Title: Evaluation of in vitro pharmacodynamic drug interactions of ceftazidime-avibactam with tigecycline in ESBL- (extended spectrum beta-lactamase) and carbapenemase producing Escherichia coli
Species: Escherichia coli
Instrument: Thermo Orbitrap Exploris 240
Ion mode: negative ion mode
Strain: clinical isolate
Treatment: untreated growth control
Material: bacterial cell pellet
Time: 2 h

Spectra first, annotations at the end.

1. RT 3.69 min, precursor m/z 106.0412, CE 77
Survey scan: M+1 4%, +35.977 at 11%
41.0146 : 100, 62.9814 : 4, 64.0193 : 9 <C4H2N->
65.0148 : 13 <C3HN2->, 106.0413 : 95 <C5H4N3- (precursor)>
2. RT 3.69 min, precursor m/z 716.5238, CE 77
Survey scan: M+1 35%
78.9592 : 16 <O3P->, 94.9714 : 2, 140.0125 : 5 <C2H7NO4P->
196.0383 : 5 <C5H11NO5P->, 253.2178 : 5 <C16H29O2->, 255.2331 : 34 <C16H31O2->
255.3115 : 2, 267.2333 : 3, 281.2084 : 3
281.2174 : 2, 281.2487 : 100 <C18H33O2->
3. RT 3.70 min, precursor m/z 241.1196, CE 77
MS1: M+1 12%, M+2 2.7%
82.0301 : 25 <C4H4NO->, 130.0868 : 15 <C6H12NO2->, 197.1298 : 100 <C10H17N2O2->
229.2424 : 10, 241.1197 : 51 <C11H17N2O4- (precursor)>

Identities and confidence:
1 (106.0412): Likely formula C5H5N3 ([M-H]-, ion C5H4N3-).
Chance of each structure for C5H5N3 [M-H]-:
- 5-ethynyl-1H-imidazol-2-amine, C#Cc1cnc(N)[nH]1: 11%
- CC(CC#N)=NC#N (in silico): 4%
- something else: 85%
2 (716.5238): [M-H]- of PE 16:0_18:1, C39H76NO8P (rule-based lipid annotation).
3 (241.1196): Likely formula C11H18N2O4 ([M-H]-, ion C11H17N2O4-). Likely class: Carboxylic acids and derivatives.
Chance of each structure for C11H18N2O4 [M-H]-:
- Pyroglutamylleucine, CC(C)CC(NC(=O)C1CCC(=O)N1)C(=O)O: 11%
- PyroglutamylIsoleucine, CCC(C)C(NC(=O)C1CCC(=O)N1)C(=O)O: 4%
- something else: 85%
